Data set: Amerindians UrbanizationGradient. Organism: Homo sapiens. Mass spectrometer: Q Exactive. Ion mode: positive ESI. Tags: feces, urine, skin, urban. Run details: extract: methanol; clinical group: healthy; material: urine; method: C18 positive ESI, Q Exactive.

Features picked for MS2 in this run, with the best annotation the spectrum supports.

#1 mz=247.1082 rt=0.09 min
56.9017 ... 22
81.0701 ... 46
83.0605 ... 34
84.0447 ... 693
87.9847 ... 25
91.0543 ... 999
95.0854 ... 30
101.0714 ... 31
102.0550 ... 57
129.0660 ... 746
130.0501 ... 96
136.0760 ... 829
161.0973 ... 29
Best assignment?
Antineoplaston A10, C13H14N2O3, [M+H]+, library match (level 2). SMILES O=C1CCC(NC(=O)Cc2ccccc2)C(=O)N1. Compound class: Organic acids and derivatives / Carboxylic acids and derivatives.
Peak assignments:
83.0605 = C4H7N2+
84.0447 = C4H6NO+
91.0543 = C7H7+ benzyl/tropylium
101.0714 = C4H9N2O+
129.0660 = C5H9N2O2+
136.0760 = C8H10NO+

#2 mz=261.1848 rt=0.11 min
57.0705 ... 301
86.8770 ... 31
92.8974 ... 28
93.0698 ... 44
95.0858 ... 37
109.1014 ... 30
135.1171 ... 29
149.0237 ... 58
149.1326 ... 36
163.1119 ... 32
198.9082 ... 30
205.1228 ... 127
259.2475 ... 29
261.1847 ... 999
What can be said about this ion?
Ion formula C17H25O2+; adduct and structure open. Confidence 0.99.
Peak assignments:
57.0705 = C4H9+
93.0698 = C7H9+
95.0858 = C7H11+
109.1014 = C8H13+
135.1171 = C10H15+
149.1326 = C11H17+
163.1119 = C11H15O+ (loss of C6H10O)
205.1228 = C13H17O2+ (loss of C4H8)
261.1847 = C17H25O2+ precursor
Candidates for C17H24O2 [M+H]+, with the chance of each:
1-(3,5-ditert-butyl-4-hydroxyphenyl)prop-2-en-1-one, C=CC(=O)c1cc(C(C)(C)C)c(O)c(C(C)(C)C)c1, p=0.08
6,8-ditert-butyl-3,4-dihydrochromen-2-one, CC(C)(C)c1cc2c(c(C(C)(C)C)c1)OC(=O)CC2, p=0.03
CC(=O)c1cc(C(C)(C)C)c(C=O)c(C(C)(C)C)c1 (in silico), p=0.03
something else, p=0.86

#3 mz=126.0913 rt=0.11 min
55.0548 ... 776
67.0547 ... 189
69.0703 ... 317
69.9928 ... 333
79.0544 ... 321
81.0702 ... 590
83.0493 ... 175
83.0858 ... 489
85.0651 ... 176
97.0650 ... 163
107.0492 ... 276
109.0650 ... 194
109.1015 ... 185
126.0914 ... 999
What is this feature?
Ion formula C7H12NO+; adduct and structure open. Confidence 1.00.
Peak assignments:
55.0548 = C4H7+ (loss of C3H5NO)
67.0547 = C5H7+ (loss of C2H5NO)
69.0703 = C5H9+ (loss of C2H3NO)
79.0544 = C6H7+ (loss of CH5NO)
81.0702 = C6H9+ (loss of CH3NO)
83.0493 = C5H7O+ (loss of C2H5N)
83.0858 = C6H11+ (loss of HNCO)
85.0651 = C5H9O+ (loss of C2H3N)
97.0650 = C6H9O+ (loss of CH3N)
109.0650 = C7H9O+ (loss of NH3)
126.0914 = C7H12NO+ precursor
Candidates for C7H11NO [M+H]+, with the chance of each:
cyclohexyl isocyanate, O=C=NC1CCCCC1, p=0.14
5-ethenyl-5-methylpyrrolidin-2-one, C=CC1(C)CCC(=O)N1, p=0.05
something else, p=0.81

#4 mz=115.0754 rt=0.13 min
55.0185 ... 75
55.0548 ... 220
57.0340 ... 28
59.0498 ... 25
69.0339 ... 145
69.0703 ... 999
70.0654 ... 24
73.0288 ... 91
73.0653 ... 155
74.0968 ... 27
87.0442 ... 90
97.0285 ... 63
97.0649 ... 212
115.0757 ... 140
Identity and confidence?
C6H11O2+; most likely C6H10O2 as [M+H]+. No structure assigned. Likely class: Lactones. Confidence 0.98.
Peak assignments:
55.0185 = C3H3O+ (loss of C3H8O)
55.0548 = C4H7+ (loss of C2H4O2)
69.0339 = C4H5O+ (loss of C2H6O)
69.0703 = C5H9+ (loss of CH2O2)
73.0288 = C3H5O2+ (loss of C3H6)
73.0653 = C4H9O+ (loss of C2H2O)
87.0442 = C4H7O2+ (loss of C2H4)
97.0649 = C6H9O+ (loss of H2O)
115.0757 = C6H11O2+ precursor

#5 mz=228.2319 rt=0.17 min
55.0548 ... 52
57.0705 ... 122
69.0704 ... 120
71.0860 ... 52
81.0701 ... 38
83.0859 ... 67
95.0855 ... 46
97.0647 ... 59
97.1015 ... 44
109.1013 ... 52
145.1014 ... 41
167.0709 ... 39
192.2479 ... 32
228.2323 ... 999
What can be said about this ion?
Ion formula C14H30NO+; adduct and structure open. Confidence 0.95.
Peak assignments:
55.0548 = C4H7+
57.0705 = C4H9+
69.0704 = C5H9+
71.0860 = C5H11+
81.0701 = C6H9+
83.0859 = C6H11+
95.0855 = C7H11+
97.0647 = C6H9O+
97.1015 = C7H13+
109.1013 = C8H13+
228.2323 = C14H30NO+ precursor

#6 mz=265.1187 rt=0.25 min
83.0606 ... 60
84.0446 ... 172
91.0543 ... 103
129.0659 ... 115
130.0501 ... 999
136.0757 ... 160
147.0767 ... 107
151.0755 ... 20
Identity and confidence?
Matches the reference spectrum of Phenylacetylglutamine. Formula C13H16N2O4, ion [M+H]+, structure NC(=O)CCC(NC(=O)Cc1ccccc1)C(=O)O. (Organic acids and derivatives > Carboxylic acids and derivatives).
Peak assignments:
83.0606 = C4H7N2+
84.0446 = C4H6NO+
91.0543 = C7H7+ benzyl/tropylium
129.0659 = C5H9N2O2+
130.0501 = C5H8NO3+
136.0757 = C8H10NO+
147.0767 = C5H11N2O3+

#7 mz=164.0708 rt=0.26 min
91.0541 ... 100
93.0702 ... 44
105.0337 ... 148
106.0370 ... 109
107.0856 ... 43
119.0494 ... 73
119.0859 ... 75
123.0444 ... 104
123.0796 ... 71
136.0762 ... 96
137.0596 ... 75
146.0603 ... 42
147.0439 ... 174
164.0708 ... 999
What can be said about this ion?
Ion formula C9H10NO2+; adduct and structure open. Confidence 1.00.
Peak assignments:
91.0541 = C7H7+ (loss of C2H3NO2)
93.0702 = C7H9+ (loss of C2HNO2)
105.0337 = C7H5O+ (loss of C2H5NO)
119.0494 = C8H7O+ (loss of CH3NO)
123.0444 = C7H7O2+ (loss of C2H3N)
136.0762 = C8H10NO+ (loss of CO)
137.0596 = C8H9O2+ (loss of HCN)
146.0603 = C9H8NO+ (loss of H2O)
147.0439 = C9H7O2+ (loss of NH3)
164.0708 = C9H10NO2+ precursor

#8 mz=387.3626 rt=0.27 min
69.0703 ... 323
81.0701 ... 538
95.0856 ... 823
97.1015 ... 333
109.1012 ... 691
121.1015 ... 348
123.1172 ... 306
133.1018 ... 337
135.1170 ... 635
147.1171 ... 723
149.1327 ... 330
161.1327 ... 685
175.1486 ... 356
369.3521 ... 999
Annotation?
C27H47O+; most likely C27H46O as [M+H]+. No structure assigned. Likely class: Steroids and steroid derivatives. Confidence 0.96.
Peak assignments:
69.0703 = C5H9+
81.0701 = C6H9+
95.0856 = C7H11+
97.1015 = C7H13+
109.1012 = C8H13+
121.1015 = C9H13+
123.1172 = C9H15+
133.1018 = C10H13+
135.1170 = C10H15+
147.1171 = C11H15+
149.1327 = C11H17+
161.1327 = C12H17+
175.1486 = C13H19+
369.3521 = C27H45+ (loss of H2O)
Candidates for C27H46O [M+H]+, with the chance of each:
Cholestan-3-One, CC(C)CCCC(C)C1CCC2C3CCC4CC(=O)CCC4(C)C3CCC12C, p=0.17
CC(C)CCCC(C)C1CCC2C3CCC4CC(O)CCC45CC35CCC12C, p=0.05
something else, p=0.78

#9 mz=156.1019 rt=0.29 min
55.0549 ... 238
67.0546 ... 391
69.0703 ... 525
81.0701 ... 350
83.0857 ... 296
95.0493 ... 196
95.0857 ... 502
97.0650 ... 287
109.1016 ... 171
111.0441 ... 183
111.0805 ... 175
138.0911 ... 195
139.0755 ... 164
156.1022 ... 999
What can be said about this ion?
Ion formula C8H14NO2+; adduct and structure open. Confidence 0.99.
Peak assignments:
55.0549 = C4H7+
67.0546 = C5H7+ (loss of C3H7NO2)
69.0703 = C5H9+ (loss of C3H5NO2)
81.0701 = C6H9+ (loss of C2H5NO2)
83.0857 = C6H11+ (loss of C2H3NO2)
95.0493 = C6H7O+ (loss of C2H7NO)
95.0857 = C7H11+ (loss of CH3NO2)
97.0650 = C6H9O+ (loss of C2H5NO)
111.0441 = C6H7O2+ (loss of C2H7N)
111.0805 = C7H11O+ (loss of CH3NO)
138.0911 = C8H12NO+ (loss of H2O)
139.0755 = C8H11O2+ (loss of NH3)
156.1022 = C8H14NO2+ precursor

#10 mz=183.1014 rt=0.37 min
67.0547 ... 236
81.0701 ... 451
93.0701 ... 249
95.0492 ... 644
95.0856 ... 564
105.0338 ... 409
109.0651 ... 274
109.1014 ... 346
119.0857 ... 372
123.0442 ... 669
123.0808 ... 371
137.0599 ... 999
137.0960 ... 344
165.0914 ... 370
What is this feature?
C10H15O3+; most likely C10H14O3 as [M+H]+. No structure assigned. Confidence 0.73.
Peak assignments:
67.0547 = C5H7+
81.0701 = C6H9+
93.0701 = C7H9+ (loss of C3H6O3)
95.0492 = C6H7O+ (loss of C4H8O2)
95.0856 = C7H11+ (loss of C3H4O3)
105.0338 = C7H5O+ (loss of C3H10O2)
109.0651 = C7H9O+ (loss of C3H6O2)
109.1014 = C8H13+ (loss of C2H2O3)
119.0857 = C9H11+ (loss of CH2O2 + H2O)
123.0442 = C7H7O2+ (loss of C3H8O)
123.0808 = C8H11O+ (loss of C2H4O2)
137.0599 = C8H9O2+ (loss of C2H6O)
137.0960 = C9H13O+ (loss of CH2O2)
165.0914 = C10H13O2+ (loss of H2O)
Candidates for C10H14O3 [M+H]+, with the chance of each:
Ramulosin, CC1CC2CCCC(O)=C2C(=O)O1, p=0.07
Xylariolide F, Cc1oc(=O)ccc1CCC(C)O, p=0.05
something else, p=0.88

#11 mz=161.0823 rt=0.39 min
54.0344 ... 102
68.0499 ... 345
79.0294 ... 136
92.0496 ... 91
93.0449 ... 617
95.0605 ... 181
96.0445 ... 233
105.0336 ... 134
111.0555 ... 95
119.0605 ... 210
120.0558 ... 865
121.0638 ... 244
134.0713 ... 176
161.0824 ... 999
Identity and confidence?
Ion formula C8H9N4+; adduct and structure open. Confidence 1.00.
Peak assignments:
54.0344 = C3H4N+
68.0499 = C4H6N+ (loss of C4H3N3)
79.0294 = C4H3N2+ (loss of C4H6N2)
92.0496 = C6H6N+ (loss of C2H3N3)
93.0449 = C5H5N2+ (loss of C3H4N2)
95.0605 = C5H7N2+ (loss of C3H2N2)
119.0605 = C7H7N2+ (loss of CH2N2)
120.0558 = C6H6N3+ (loss of C2H3N)
121.0638 = C6H7N3+•
134.0713 = C7H8N3+ (loss of HCN)
161.0824 = C8H9N4+ precursor

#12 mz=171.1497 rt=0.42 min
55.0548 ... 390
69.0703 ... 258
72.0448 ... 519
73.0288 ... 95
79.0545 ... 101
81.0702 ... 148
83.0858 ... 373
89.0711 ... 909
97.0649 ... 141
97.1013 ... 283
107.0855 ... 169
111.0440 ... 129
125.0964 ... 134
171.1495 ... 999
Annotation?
C9H19N2O+; most likely C9H18N2O as [M+H]+. No structure assigned. Confidence 0.91.
Peak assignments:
55.0548 = C4H7+
69.0703 = C5H9+
72.0448 = C3H6NO+ (loss of C6H13N)
79.0545 = C6H7+ (loss of C3H12N2O)
81.0702 = C6H9+ (loss of C3H10N2O)
83.0858 = C6H11+ (loss of C3H8N2O)
89.0711 = C3H9N2O+ (loss of C6H10)
97.0649 = C6H9O+ (loss of C3H10N2)
97.1013 = C7H13+ (loss of C2H6N2O)
107.0855 = C8H11+ (loss of CH8N2O)
125.0964 = C8H13O+ (loss of CH6N2)
171.1495 = C9H19N2O+ precursor
Candidates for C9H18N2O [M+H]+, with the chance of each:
3-Cyclohexyl-1,1-dimethylurea, CN(C)C(=O)NC1CCCCC1, p=0.32
something else, p=0.68

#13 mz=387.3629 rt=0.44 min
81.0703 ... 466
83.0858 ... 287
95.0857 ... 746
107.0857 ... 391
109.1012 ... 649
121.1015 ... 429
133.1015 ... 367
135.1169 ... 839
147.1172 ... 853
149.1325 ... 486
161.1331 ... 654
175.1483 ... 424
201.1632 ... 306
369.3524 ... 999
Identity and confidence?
C27H47O+; most likely C27H46O as [M+H]+. No structure assigned. Likely class: Steroids and steroid derivatives. Confidence 0.96.
Peak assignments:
81.0703 = C6H9+
83.0858 = C6H11+
95.0857 = C7H11+
107.0857 = C8H11+
109.1012 = C8H13+
121.1015 = C9H13+
133.1015 = C10H13+
135.1169 = C10H15+
147.1172 = C11H15+
149.1325 = C11H17+
161.1331 = C12H17+
175.1483 = C13H19+
201.1632 = C15H21+
369.3524 = C27H45+ (loss of H2O)
Candidates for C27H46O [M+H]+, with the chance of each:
Cholestan-3-One, CC(C)CCCC(C)C1CCC2C3CCC4CC(=O)CCC4(C)C3CCC12C, p=0.17
CC(C)CCCC(C)C1CCC2C3CCC4CC(O)CCC45CC35CCC12C, p=0.05
something else, p=0.78

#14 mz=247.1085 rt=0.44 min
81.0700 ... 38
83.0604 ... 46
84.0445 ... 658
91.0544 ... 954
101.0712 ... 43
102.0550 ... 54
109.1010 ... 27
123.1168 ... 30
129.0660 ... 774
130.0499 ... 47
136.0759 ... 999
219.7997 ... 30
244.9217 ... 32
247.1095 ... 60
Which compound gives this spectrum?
Ion formula C13H15N2O3+; adduct and structure open. Likely class: Carboxylic acids and derivatives. Confidence 0.92.
Peak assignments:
83.0604 = C4H7N2+
84.0445 = C4H6NO+
91.0544 = C7H7+
101.0712 = C4H9N2O+
102.0550 = C4H8NO2+
129.0660 = C5H9N2O2+
130.0499 = C5H8NO3+
136.0759 = C8H10NO+
247.1095 = C13H15N2O3+ precursor
Candidates, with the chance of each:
Phenylacetylglutamine, NC(=O)CCC(NC(=O)Cc1ccccc1)C(=O)O as [M+H-H2O]+, p=0.30
Antineoplaston A10, O=C1CCC(NC(=O)Cc2ccccc2)C(=O)N1 as [M+H]+, p=0.22
something else, p=0.48

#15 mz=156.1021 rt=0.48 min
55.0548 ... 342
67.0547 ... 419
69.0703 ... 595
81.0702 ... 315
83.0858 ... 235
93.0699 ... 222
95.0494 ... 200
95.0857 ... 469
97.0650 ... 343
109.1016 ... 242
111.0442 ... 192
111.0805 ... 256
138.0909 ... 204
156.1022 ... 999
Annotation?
Ion formula C8H14NO2+; adduct and structure open. Confidence 0.99.
Peak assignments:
55.0548 = C4H7+
67.0547 = C5H7+ (loss of C3H7NO2)
69.0703 = C5H9+ (loss of C3H5NO2)
81.0702 = C6H9+ (loss of C2H5NO2)
83.0858 = C6H11+ (loss of C2H3NO2)
93.0699 = C7H9+ (loss of CH5NO2)
95.0494 = C6H7O+ (loss of C2H7NO)
95.0857 = C7H11+ (loss of CH3NO2)
97.0650 = C6H9O+ (loss of C2H5NO)
111.0442 = C6H7O2+ (loss of C2H7N)
111.0805 = C7H11O+ (loss of CH3NO)
138.0909 = C8H12NO+ (loss of H2O)
156.1022 = C8H14NO2+ precursor

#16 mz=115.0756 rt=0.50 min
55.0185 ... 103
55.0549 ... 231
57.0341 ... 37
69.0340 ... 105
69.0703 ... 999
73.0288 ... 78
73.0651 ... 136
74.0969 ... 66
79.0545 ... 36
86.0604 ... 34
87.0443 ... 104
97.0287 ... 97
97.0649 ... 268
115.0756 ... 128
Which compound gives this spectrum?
Level 3: related to the [M+H]+ ion of Mevalolactone, CC1(O)CCOC(=O)C1, with -O (-15.9949 Da). Ion C6H11O2+, neutral C6H10O2. Most simply one oxygen fewer (a deoxy form), position undetermined. Treat the relationship as a lead only.
Peak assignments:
55.0549 = C4H7+ (loss of C2H4O2)
69.0340 = C4H5O+ (loss of C2H6O)
69.0703 = C5H9+ (loss of CH2O2)
73.0651 = C4H9O+ (loss of C2H2O)
79.0545 = C6H7+ (loss of 2 H2O)
87.0443 = C4H7O2+ (loss of C2H4)
97.0649 = C6H9O+ (loss of H2O)
115.0756 = C6H11O2+ precursor

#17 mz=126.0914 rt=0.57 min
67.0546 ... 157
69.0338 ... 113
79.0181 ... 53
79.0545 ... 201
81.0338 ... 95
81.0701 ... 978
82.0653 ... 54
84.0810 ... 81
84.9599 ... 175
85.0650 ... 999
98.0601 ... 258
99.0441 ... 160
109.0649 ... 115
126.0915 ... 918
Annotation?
Ion formula C7H12NO+; adduct and structure open. Possibly formed in the source. Confidence 0.94.
Peak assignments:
67.0546 = C5H7+ (loss of C2H5NO)
69.0338 = C4H5O+ (loss of C3H7N)
79.0545 = C6H7+ (loss of CH5NO)
81.0338 = C5H5O+ (loss of C2H7N)
81.0701 = C6H9+ (loss of CH3NO)
82.0653 = C5H8N+ (loss of C2H4O)
84.0810 = C5H10N+ (loss of C2H2O)
85.0650 = C5H9O+ (loss of C2H3N)
98.0601 = C5H8NO+ (loss of C2H4)
109.0649 = C7H9O+ (loss of NH3)
126.0915 = C7H12NO+ precursor

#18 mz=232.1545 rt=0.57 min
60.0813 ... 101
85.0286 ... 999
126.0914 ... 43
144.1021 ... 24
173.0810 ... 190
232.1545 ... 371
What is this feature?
Lipid: CAR 4:0 (C11H21NO4, [M+H]+).
Peak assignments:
60.0813 = C3H10N+
85.0286 = C4H5O2+
126.0914 = C7H12NO+
173.0810 = C8H13O4+ (loss of C3H9N)
232.1545 = C11H22NO4+ precursor

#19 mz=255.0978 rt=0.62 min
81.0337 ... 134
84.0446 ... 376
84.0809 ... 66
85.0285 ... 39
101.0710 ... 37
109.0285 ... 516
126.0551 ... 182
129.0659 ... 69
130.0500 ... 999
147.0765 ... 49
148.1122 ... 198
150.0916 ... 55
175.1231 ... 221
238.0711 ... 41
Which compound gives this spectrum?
Level 3: related to the [M+H]+ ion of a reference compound, CC=CC=CC(=O)NC(CCC(N)=O)C(=O)O, with +O -H2 (+13.9793 Da). So [M+H]+ of C11H14N2O5. Treat the relationship as a lead only.
Peak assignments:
81.0337 = C5H5O+
84.0446 = C4H6NO+
85.0285 = C4H5O2+
101.0710 = C4H9N2O+
109.0285 = C6H5O2+
126.0551 = C6H8NO2+
129.0659 = C5H9N2O2+
130.0500 = C5H8NO3+
147.0765 = C5H11N2O3+
238.0711 = C11H12NO5+ (loss of NH3)

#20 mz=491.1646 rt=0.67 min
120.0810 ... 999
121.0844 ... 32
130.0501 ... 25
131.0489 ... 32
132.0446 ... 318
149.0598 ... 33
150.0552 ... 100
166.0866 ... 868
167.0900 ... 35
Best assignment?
Unassigned.

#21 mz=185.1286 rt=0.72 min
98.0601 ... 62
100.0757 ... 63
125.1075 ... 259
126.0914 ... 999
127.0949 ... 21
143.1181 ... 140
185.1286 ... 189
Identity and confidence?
Ion formula C9H17N2O2+; adduct and structure open. Likely class: Pyrrolidines. Confidence 1.00.
Peak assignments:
98.0601 = C5H8NO+ (loss of C4H9NO)
100.0757 = C5H10NO+ (loss of C4H7NO)
125.1075 = C7H13N2+ (loss of C2H4O2)
126.0914 = C7H12NO+ (loss of C2H5NO)
143.1181 = C7H15N2O+ (loss of C2H2O)
185.1286 = C9H17N2O2+ precursor

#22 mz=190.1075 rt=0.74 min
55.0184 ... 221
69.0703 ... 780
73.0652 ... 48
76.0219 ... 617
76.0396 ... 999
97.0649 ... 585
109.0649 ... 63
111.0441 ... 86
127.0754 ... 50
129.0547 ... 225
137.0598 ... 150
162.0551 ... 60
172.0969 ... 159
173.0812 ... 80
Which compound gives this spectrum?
Ion formula C8H16NO4+; adduct and structure open. Likely class: Carboxylic acids and derivatives. Confidence 1.00.
Peak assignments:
55.0184 = C3H3O+
69.0703 = C5H9+
73.0652 = C4H9O+
76.0396 = C2H6NO2+
97.0649 = C6H9O+ (loss of C2H7NO3)
109.0649 = C7H9O+ (loss of CH7NO3)
111.0441 = C6H7O2+ (loss of C2H9NO2)
127.0754 = C7H11O2+ (loss of CH5NO2)
129.0547 = C6H9O3+ (loss of C2H7NO)
137.0598 = C8H9O2+ (loss of 2 H2O + NH3)
172.0969 = C8H14NO3+ (loss of H2O)
173.0812 = C8H13O4+ (loss of NH3)

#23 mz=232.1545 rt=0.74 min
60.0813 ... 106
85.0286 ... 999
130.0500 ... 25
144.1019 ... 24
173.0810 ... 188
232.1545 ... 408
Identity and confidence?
Ion formula C11H22NO4+; adduct and structure open. Likely class: Fatty Acyls. Confidence 1.00.
Peak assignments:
60.0813 = C3H10N+
85.0286 = C4H5O2+
173.0810 = C8H13O4+ (loss of C3H9N)
232.1545 = C11H22NO4+ precursor

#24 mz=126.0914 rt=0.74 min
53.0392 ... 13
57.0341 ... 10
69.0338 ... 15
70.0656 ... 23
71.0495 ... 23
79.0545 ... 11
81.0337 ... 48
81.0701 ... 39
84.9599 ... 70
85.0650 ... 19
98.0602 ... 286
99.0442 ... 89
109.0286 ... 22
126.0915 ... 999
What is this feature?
Ion formula C7H12NO+; adduct and structure open. Possibly formed in the source. Confidence 0.95.
Peak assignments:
53.0392 = C4H5+ (loss of C3H7NO)
69.0338 = C4H5O+ (loss of C3H7N)
70.0656 = C4H8N+ (loss of C3H4O)
71.0495 = C4H7O+ (loss of C3H5N)
81.0337 = C5H5O+ (loss of C2H7N)
81.0701 = C6H9+ (loss of CH3NO)
85.0650 = C5H9O+ (loss of C2H3N)
98.0602 = C5H8NO+ (loss of C2H4)
126.0915 = C7H12NO+ precursor

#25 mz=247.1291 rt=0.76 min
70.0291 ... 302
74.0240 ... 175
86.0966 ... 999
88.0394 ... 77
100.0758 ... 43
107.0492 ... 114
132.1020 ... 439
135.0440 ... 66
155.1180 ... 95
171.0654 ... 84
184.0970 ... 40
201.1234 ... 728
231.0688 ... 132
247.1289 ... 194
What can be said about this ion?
C10H19N2O5+; most likely C10H18N2O5 as [M+H]+. No structure assigned. Confidence 0.97.
Peak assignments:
70.0291 = C3H4NO+
74.0240 = C2H4NO2+
86.0966 = C5H12N+
88.0394 = C3H6NO2+
100.0758 = C5H10NO+
107.0492 = C7H7O+
132.1020 = C6H14NO2+
135.0440 = C8H7O2+
155.1180 = C8H15N2O+ (loss of C2H4O4)
171.0654 = C8H11O4+ (loss of C2H8N2O)
201.1234 = C9H17N2O3+ (loss of CH2O2)
247.1289 = C10H19N2O5+ precursor
Candidates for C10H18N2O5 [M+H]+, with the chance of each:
beta-Aspartylleucine, CC(C)CC(NC(=O)CC(N)C(=O)O)C(=O)O, p=0.43
Asp-Ile, CCC(C)C(NC(=O)C(N)CC(=O)O)C(=O)O, p=0.03
something else, p=0.54

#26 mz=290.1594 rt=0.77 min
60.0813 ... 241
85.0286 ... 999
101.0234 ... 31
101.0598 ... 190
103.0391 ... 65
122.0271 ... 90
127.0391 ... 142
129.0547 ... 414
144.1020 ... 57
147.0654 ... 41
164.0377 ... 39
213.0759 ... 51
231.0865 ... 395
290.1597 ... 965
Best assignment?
[M+H]+ of CAR 6:1;O2, C13H23NO6 (rule-based lipid annotation).
Peak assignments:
60.0813 = C3H10N+
85.0286 = C4H5O2+
101.0598 = C5H9O2+
103.0391 = C4H7O3+
127.0391 = C6H7O3+
129.0547 = C6H9O3+
144.1020 = C7H14NO2+
147.0654 = C6H11O4+
213.0759 = C10H13O5+ (loss of C3H11NO)
231.0865 = C10H15O6+ (loss of C3H9N)
290.1597 = C13H24NO6+ precursor

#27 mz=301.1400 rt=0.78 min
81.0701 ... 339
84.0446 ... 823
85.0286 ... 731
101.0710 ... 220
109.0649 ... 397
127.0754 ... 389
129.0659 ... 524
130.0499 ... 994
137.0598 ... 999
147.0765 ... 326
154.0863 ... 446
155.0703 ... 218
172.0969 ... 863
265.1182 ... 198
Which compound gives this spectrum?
C13H21N2O6+; most likely C13H20N2O6 as [M+H]+. No structure assigned. Likely class: Carboxylic acids and derivatives. Confidence 0.94.
Peak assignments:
81.0701 = C6H9+
84.0446 = C4H6NO+
85.0286 = C4H5O2+
101.0710 = C4H9N2O+
109.0649 = C7H9O+
127.0754 = C7H11O2+
129.0659 = C5H9N2O2+
130.0499 = C5H8NO3+
137.0598 = C8H9O2+
147.0765 = C5H11N2O3+
154.0863 = C8H12NO2+
155.0703 = C8H11O3+
172.0969 = C8H14NO3+
265.1182 = C13H17N2O4+ (loss of 2 H2O)

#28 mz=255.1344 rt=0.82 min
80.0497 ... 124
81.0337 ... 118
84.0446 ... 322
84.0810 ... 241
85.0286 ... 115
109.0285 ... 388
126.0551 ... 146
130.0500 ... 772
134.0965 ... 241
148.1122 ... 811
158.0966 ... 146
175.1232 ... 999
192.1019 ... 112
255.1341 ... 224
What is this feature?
C12H19N2O4+; most likely C12H18N2O4 as [M+H]+. No structure assigned. Likely class: Carboxylic acids and derivatives. Confidence 0.94.
Peak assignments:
80.0497 = C5H6N+
81.0337 = C5H5O+
84.0446 = C4H6NO+
84.0810 = C5H10N+
85.0286 = C4H5O2+
109.0285 = C6H5O2+
126.0551 = C6H8NO2+
130.0500 = C5H8NO3+
134.0965 = C9H12N+
148.1122 = C10H14N+
158.0966 = C11H12N+ (loss of CH7NO4)
175.1232 = C11H15N2+ (loss of CH4O4)
192.1019 = C11H14NO2+ (loss of CH5NO2)
255.1341 = C12H19N2O4+ precursor
Candidates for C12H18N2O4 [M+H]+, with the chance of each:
pyrraline, NC(CCCCn1c(C=O)ccc1CO)C(=O)O, p=0.20
CCC=CC=CC(=O)NC(CCC(N)=O)C(=O)O (in silico), p=0.03
something else, p=0.77

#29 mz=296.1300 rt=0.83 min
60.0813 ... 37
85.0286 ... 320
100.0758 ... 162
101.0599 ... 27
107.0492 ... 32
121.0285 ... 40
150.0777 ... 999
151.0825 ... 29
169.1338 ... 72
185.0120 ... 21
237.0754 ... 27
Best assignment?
Unassigned.

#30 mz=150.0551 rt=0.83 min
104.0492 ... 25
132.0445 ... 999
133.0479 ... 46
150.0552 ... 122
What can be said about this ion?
Ion formula C8H8NO2+; adduct and structure open. Confidence 1.00.
Peak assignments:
132.0445 = C8H6NO+ (loss of H2O)
150.0552 = C8H8NO2+ precursor
